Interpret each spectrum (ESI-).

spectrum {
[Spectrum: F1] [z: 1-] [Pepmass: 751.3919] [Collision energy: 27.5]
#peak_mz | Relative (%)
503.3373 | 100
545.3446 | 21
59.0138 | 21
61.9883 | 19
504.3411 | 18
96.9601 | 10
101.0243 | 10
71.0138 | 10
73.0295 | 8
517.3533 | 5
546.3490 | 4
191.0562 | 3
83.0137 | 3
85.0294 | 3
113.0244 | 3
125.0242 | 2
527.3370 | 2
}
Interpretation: Composition C39H59O14-; not identified further.
Fragment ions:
m/z 59.0138 C2H3O2-
m/z 71.0138 C3H3O2-
m/z 73.0295 C3H5O2-
m/z 101.0243 C4H5O3-
m/z 503.3373 C30H47O6-
m/z 517.3533 C31H49O6-

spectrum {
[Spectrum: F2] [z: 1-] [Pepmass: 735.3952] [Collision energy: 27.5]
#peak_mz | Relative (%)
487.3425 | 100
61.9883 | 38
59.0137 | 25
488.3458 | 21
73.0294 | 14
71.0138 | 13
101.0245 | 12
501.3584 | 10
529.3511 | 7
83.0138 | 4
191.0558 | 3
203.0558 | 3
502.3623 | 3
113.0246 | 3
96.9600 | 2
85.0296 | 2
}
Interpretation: Composition C39H59O13-; not identified further.
Fragment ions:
m/z 59.0137 C2H3O2-
m/z 71.0138 C3H3O2-
m/z 73.0294 C3H5O2-
m/z 83.0138 C4H3O2-
m/z 101.0245 C4H5O3-
m/z 487.3425 C30H47O5-
m/z 501.3584 C31H49O5-

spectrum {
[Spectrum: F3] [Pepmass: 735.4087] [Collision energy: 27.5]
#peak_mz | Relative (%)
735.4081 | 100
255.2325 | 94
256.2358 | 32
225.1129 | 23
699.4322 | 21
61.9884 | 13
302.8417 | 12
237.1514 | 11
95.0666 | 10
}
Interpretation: No annotation.

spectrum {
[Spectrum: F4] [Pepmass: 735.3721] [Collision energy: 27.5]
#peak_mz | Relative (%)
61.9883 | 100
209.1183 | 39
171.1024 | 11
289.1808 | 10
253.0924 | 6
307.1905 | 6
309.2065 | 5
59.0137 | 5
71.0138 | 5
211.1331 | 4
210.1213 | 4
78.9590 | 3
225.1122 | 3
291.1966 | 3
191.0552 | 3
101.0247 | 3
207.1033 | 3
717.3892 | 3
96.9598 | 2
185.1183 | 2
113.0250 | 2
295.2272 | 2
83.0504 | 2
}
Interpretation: No confident match or formula.

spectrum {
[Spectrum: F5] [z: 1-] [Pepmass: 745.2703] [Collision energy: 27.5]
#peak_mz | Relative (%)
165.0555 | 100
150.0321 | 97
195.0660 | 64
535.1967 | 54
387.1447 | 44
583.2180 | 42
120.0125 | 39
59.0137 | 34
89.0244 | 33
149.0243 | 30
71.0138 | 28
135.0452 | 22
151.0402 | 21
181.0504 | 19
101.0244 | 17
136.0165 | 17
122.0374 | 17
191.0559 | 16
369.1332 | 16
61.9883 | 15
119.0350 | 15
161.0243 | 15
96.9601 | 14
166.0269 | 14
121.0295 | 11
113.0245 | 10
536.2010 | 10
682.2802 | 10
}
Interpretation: Composition C37H45O16-; not identified further. Likely class: Lignan glycosides.
Fragment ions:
m/z 59.0137 C2H3O2-
m/z 71.0138 C3H3O2-
m/z 89.0244 C3H5O3-
m/z 101.0244 C4H5O3-
m/z 113.0245 C5H5O3-
m/z 119.0350 C4H7O4-
m/z 121.0295 C7H5O2-
m/z 122.0374 C7H6O2-•
m/z 135.0452 C8H7O2-
m/z 136.0165 C7H4O3-•
m/z 149.0243 C8H5O3-
m/z 150.0321 C8H6O3-•
m/z 151.0402 C8H7O3-
m/z 161.0243 C9H5O3-
m/z 165.0555 C9H9O3-
m/z 166.0269 C8H6O4-•
m/z 181.0504 C9H9O4-
m/z 191.0559 C7H11O6-
m/z 195.0660 C10H11O4-
m/z 387.1447 C21H23O7-
m/z 535.1967 C30H31O9-
m/z 583.2180 C31H35O11-

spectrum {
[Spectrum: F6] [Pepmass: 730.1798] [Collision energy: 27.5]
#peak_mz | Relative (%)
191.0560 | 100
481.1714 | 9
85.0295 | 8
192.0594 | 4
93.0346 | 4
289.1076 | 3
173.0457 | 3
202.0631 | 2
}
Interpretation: No annotation.

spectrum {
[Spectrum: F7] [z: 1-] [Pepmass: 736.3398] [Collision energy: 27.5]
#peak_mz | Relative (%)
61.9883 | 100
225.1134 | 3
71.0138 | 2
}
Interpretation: Precursor ion composition C33H54NO17-; no structure assigned.

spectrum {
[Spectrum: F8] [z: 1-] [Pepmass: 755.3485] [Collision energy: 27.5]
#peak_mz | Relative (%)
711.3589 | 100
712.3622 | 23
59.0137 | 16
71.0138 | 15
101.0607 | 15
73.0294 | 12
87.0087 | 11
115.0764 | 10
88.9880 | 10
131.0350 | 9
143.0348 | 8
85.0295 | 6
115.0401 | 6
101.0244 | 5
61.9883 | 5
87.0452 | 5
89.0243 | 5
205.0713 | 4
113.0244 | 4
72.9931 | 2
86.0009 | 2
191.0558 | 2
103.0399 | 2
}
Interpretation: Likely formula C37H56O16 ([M-H]-, ion C37H55O16-).
Fragment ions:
m/z 59.0137 C2H3O2-
m/z 71.0138 C3H3O2-
m/z 73.0294 C3H5O2-
m/z 85.0295 C4H5O2-
m/z 87.0087 C3H3O3-
m/z 87.0452 C4H7O2-
m/z 88.9880 C2HO4-
m/z 89.0243 C3H5O3-
m/z 101.0244 C4H5O3-
m/z 101.0607 C5H9O2-
m/z 115.0401 C5H7O3-
m/z 115.0764 C6H11O2-
m/z 131.0350 C5H7O4-
m/z 143.0348 C6H7O4-
m/z 205.0713 C8H13O6-
m/z 711.3589 C36H55O14- (loss of CO2)

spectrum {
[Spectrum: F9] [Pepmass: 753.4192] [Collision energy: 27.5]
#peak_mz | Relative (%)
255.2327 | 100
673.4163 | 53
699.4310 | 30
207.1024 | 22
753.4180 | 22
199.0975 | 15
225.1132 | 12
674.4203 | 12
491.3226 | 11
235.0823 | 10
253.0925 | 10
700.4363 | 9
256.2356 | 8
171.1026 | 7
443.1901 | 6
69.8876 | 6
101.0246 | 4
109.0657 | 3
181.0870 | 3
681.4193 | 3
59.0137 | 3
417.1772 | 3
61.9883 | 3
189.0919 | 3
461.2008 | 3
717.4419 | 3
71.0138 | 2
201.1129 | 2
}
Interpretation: No confident match or formula.

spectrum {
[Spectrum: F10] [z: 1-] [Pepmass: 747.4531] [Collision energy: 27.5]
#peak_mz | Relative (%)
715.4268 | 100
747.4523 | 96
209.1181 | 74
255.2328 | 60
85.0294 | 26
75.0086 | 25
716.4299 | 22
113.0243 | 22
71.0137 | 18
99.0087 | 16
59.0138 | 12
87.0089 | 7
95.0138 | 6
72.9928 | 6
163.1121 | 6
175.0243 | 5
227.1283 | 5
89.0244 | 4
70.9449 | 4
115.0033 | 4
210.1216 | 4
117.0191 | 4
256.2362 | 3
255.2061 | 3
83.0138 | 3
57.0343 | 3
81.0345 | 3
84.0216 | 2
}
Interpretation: Likely formula C38H68O14 ([M-H]-, ion C38H67O14-).
Fragment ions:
m/z 59.0138 C2H3O2-
m/z 71.0137 C3H3O2-
m/z 72.9928 C2HO3-
m/z 75.0086 C2H3O3-
m/z 85.0294 C4H5O2-
m/z 87.0089 C3H3O3-
m/z 89.0244 C3H5O3-
m/z 95.0138 C5H3O2-
m/z 99.0087 C4H3O3-
m/z 113.0243 C5H5O3-
m/z 115.0033 C4H3O4-
m/z 117.0191 C4H5O4-
m/z 175.0243 C6H7O6-
m/z 209.1181 C12H17O3-
m/z 255.2328 C16H31O2-
m/z 715.4268 C37H63O13- (loss of CH4O)
m/z 747.4523 C38H67O14- precursor

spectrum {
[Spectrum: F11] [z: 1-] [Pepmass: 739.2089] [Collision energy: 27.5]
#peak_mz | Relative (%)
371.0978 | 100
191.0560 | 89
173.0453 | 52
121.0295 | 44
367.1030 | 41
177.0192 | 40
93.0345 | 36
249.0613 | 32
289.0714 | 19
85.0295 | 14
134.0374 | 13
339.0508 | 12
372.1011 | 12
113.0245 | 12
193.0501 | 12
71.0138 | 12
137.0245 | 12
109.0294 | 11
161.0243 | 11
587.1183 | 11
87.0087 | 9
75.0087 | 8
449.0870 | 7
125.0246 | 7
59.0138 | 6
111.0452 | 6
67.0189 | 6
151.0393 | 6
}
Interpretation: Tentative composition C33H39O19-.
Fragment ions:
m/z 59.0138 C2H3O2-
m/z 67.0189 C4H3O-
m/z 71.0138 C3H3O2-
m/z 75.0087 C2H3O3-
m/z 85.0295 C4H5O2-
m/z 87.0087 C3H3O3-
m/z 93.0345 C6H5O-
m/z 109.0294 C6H5O2-
m/z 111.0452 C6H7O2-
m/z 113.0245 C5H5O3-
m/z 121.0295 C7H5O2-
m/z 125.0246 C6H5O3-
m/z 134.0374 C8H6O2-•
m/z 137.0245 C7H5O3-
m/z 161.0243 C9H5O3-
m/z 173.0453 C7H9O5-
m/z 177.0192 C9H5O4-
m/z 191.0560 C7H11O6-
m/z 193.0501 C10H9O4-
m/z 249.0613 C9H13O8-
m/z 289.0714 C15H13O6-
m/z 339.0508 C18H11O7-
m/z 367.1030 C17H19O9-
m/z 371.0978 C16H19O10-

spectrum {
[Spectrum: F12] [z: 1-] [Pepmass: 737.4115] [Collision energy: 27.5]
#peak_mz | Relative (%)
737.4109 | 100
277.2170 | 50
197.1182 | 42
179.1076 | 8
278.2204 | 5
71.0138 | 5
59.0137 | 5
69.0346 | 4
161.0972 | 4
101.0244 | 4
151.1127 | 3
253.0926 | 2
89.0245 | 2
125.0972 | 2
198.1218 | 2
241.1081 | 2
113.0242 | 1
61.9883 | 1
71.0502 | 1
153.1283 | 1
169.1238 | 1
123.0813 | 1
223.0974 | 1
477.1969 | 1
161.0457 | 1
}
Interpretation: Likely formula C39H62O13 ([M-H]-, ion C39H61O13-).
Fragment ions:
m/z 59.0137 C2H3O2-
m/z 69.0346 C4H5O-
m/z 71.0138 C3H3O2-
m/z 89.0245 C3H5O3-
m/z 101.0244 C4H5O3-
m/z 125.0972 C8H13O-
m/z 151.1127 C10H15O-
m/z 161.0972 C11H13O-
m/z 179.1076 C11H15O2-
m/z 197.1182 C11H17O3-
m/z 253.0926 C9H17O8-
m/z 277.2170 C18H29O2-
m/z 737.4109 C39H61O13- precursor

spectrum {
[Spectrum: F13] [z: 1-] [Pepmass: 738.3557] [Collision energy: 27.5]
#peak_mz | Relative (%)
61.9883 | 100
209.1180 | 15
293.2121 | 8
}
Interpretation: Precursor ion composition C33H56NO17-; no structure assigned.
Fragment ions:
m/z 209.1180 C12H17O3-
m/z 293.2121 C18H29O3-

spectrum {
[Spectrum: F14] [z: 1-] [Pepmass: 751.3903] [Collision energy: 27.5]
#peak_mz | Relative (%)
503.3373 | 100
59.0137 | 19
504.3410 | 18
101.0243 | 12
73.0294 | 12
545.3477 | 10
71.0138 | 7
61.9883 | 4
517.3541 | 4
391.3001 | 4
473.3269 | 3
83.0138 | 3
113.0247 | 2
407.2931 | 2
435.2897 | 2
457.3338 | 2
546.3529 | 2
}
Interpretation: Likely formula C39H60O14 ([M-H]-, ion C39H59O14-).
Fragment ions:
m/z 59.0137 C2H3O2-
m/z 71.0138 C3H3O2-
m/z 73.0294 C3H5O2-
m/z 101.0243 C4H5O3-
m/z 503.3373 C30H47O6-
m/z 517.3541 C31H49O6-
m/z 545.3477 C32H49O7-

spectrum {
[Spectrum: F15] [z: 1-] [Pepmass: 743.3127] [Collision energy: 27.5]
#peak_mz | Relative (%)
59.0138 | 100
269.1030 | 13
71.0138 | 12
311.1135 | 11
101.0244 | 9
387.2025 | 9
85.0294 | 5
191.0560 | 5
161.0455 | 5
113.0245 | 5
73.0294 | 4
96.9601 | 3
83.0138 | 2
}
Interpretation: Tentative composition C35H51O17-.
Fragment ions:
m/z 59.0138 C2H3O2-
m/z 71.0138 C3H3O2-
m/z 85.0294 C4H5O2-
m/z 101.0244 C4H5O3-
m/z 113.0245 C5H5O3-
m/z 161.0455 C6H9O5-
m/z 191.0560 C7H11O6-
m/z 269.1030 C13H17O6-
m/z 311.1135 C15H19O7-
m/z 387.2025 C19H31O8-

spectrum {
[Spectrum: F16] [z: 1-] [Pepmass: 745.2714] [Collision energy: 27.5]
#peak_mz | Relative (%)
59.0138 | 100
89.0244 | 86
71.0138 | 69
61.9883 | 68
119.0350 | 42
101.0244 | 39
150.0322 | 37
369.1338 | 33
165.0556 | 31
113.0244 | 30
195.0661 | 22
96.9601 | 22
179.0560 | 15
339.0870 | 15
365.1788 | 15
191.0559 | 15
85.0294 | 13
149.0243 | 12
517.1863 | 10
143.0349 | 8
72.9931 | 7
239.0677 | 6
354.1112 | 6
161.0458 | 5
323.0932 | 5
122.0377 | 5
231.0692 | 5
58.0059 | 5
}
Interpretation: Composition C37H45O16-; not identified further.
Fragment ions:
m/z 59.0138 C2H3O2-
m/z 71.0138 C3H3O2-
m/z 72.9931 C2HO3-
m/z 85.0294 C4H5O2-
m/z 89.0244 C3H5O3-
m/z 101.0244 C4H5O3-
m/z 113.0244 C5H5O3-
m/z 119.0350 C4H7O4-
m/z 143.0349 C6H7O4-
m/z 149.0243 C8H5O3-
m/z 150.0322 C8H6O3-•
m/z 161.0458 C6H9O5-
m/z 165.0556 C9H9O3-
m/z 179.0560 C6H11O6-
m/z 191.0559 C7H11O6-
m/z 195.0661 C10H11O4-
m/z 323.0932 C19H15O5-
m/z 339.0870 C19H15O6-
m/z 517.1863 C30H29O8-

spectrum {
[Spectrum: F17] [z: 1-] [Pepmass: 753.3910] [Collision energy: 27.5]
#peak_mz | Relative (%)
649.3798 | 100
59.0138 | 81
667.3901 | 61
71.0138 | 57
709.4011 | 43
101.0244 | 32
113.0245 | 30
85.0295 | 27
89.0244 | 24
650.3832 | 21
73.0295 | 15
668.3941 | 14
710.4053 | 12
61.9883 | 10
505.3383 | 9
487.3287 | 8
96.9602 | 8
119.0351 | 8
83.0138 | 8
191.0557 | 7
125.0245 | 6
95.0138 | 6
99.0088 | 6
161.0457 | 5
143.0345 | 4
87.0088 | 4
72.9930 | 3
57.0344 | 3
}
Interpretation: Likely formula C35H62O17 ([M-H]-, ion C35H61O17-).
Fragment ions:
m/z 59.0138 C2H3O2-
m/z 71.0138 C3H3O2-
m/z 73.0295 C3H5O2-
m/z 83.0138 C4H3O2-
m/z 85.0295 C4H5O2-
m/z 87.0088 C3H3O3-
m/z 89.0244 C3H5O3-
m/z 95.0138 C5H3O2-
m/z 99.0088 C4H3O3-
m/z 101.0244 C4H5O3-
m/z 113.0245 C5H5O3-
m/z 119.0351 C4H7O4-
m/z 125.0245 C6H5O3-
m/z 143.0345 C6H7O4-
m/z 161.0457 C6H9O5-
m/z 191.0557 C7H11O6-
m/z 487.3287 C26H47O8-
m/z 505.3383 C26H49O9-
m/z 649.3798 C32H57O13-
m/z 667.3901 C32H59O14- (loss of C3H2O3)
m/z 709.4011 C34H61O15- (loss of CO2)

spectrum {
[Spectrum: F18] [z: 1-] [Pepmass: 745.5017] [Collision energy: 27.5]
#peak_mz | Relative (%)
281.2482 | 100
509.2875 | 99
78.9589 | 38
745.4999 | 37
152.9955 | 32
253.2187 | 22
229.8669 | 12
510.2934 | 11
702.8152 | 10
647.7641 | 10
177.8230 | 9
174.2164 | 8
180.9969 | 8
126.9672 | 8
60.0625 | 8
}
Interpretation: phosphatidylglycerol (or its isomer BMP); PG 16:1_18:1; C40H75O10P; [M-H]-.
Fragment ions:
m/z 78.9589 O3P-
m/z 152.9955 C3H6O5P-
m/z 253.2187 C16H29O2-
m/z 281.2482 C18H33O2-
m/z 745.4999 C40H74O10P- precursor

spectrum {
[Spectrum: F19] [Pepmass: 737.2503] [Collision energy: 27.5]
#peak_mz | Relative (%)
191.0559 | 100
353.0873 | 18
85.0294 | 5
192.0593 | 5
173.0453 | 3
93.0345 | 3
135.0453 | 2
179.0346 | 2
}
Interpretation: Unassigned.

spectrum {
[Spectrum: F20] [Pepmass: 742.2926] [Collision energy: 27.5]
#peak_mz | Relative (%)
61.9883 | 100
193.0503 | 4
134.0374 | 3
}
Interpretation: Unknown.

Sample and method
Study organism: Coffea arabica
Mass spectrometer: Q Exactive
Study: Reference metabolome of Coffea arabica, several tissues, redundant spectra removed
